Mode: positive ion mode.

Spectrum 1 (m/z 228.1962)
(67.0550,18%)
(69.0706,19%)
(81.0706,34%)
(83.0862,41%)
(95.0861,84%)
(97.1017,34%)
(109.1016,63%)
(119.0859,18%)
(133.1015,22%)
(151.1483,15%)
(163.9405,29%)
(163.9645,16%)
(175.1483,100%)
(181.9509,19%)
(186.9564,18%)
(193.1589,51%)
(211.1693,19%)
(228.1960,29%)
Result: The ion is C13H26NO2+. Likely class: Fatty Acyls. tR 19.9 min.
Peak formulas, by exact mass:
  228.1960: precursor
  211.1693: C13H23O2+ loss of NH3
  193.1589: C13H21O+ loss of H2O + NH3
  175.1483: C13H19+ loss of 2 H2O + NH3
  151.1483: C11H19+ loss of C2H7NO2
  133.1015: C10H13+ loss of C3H13NO2
  119.0859: C9H11+
  109.1016: C8H13+
  97.1017: C7H13+
  95.0861: C7H11+
  83.0862: C6H11+
  81.0706: C6H9+
  69.0706: C5H9+
  67.0550: C5H7+

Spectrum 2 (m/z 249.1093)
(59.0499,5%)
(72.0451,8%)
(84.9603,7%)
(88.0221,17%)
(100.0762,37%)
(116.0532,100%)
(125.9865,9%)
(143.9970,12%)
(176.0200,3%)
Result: Likely formula C10H20N2OS2 ([M+H]+, ion C10H21N2OS2+). tR 20.2 min.
Ranked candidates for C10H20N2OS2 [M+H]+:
  CCN(CC)C(=O)SC(=S)N(CC)CC (in silico) 0.21
  other 0.79
Peak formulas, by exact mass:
  116.0532: C5H10NS+
  100.0762: C5H10NO+
  88.0221: C3H6NS+
  72.0451: C3H6NO+
  59.0499: C3H7O+

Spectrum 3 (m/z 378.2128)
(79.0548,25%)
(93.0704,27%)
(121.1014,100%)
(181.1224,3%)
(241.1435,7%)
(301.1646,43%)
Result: Likely formula C17H28O8 ([M+NH4]+, ion C17H32NO8+). Likely class: Carboxylic acids and derivatives. tR 20.4 min.
Ranked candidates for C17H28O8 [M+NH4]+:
  4,6,8-triacetyloxynonan-2-yl acetate, CC(=O)OC(C)CC(CC(CC(C)OC(C)=O)OC(C)=O)OC(C)=O 0.21
  [5-acetyloxy-3,3-bis(2-acetyloxyethyl)pentyl] acetate, CC(=O)OCCC(CCOC(C)=O)(CCOC(C)=O)CCOC(C)=O 0.14
  [(2R,3R,4R,5S)-3,4,5-triacetyloxynonan-2-yl] acetate, CCCCC(OC(C)=O)C(OC(C)=O)C(OC(C)=O)C(C)OC(C)=O 0.06
  other 0.59
Peak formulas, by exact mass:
  301.1646: C15H25O6+ loss of C2H7NO2
  241.1435: C13H21O4+
  121.1014: C9H13+
  93.0704: C7H9+
  79.0548: C6H7+

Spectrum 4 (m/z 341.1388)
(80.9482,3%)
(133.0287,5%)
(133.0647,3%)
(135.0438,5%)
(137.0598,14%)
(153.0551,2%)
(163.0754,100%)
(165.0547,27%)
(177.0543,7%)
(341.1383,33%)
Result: The ion is C20H21O5+. tR 20.5 min.
Peak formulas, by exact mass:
  341.1383: precursor
  177.0543: C10H9O3+
  165.0547: C9H9O3+
  163.0754: C10H11O2+
  137.0598: C8H9O2+
  135.0438: C8H7O2+
  133.0287: C8H5O2+

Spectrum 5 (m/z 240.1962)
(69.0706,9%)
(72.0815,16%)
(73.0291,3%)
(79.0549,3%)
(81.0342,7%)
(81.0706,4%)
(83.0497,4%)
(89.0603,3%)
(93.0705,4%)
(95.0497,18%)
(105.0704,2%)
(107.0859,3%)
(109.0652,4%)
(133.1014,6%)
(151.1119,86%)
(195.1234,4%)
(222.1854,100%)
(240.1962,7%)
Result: Likely formula C14H25NO2 ([M+H]+, ion C14H26NO2+). Likely class: Fatty Acyls. tR 20.9 min.
Ranked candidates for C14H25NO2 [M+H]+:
  CCCCCC=CC=CC(=O)NCC(C)(C)O (in silico) 0.19
  other 0.81
Peak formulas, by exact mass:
  240.1962: precursor
  222.1854: C14H24NO+ loss of H2O
  151.1119: C10H15O+ loss of C4H11NO
  109.0652: C7H9O+
  95.0497: C6H7O+
  83.0497: C5H7O+
  81.0342: C5H5O+
  72.0815: C4H10N+
  69.0706: C5H9+

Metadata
Organism or sample type: Piper auritum
MS platform: Q Exactive
This injection: material: stem
Study: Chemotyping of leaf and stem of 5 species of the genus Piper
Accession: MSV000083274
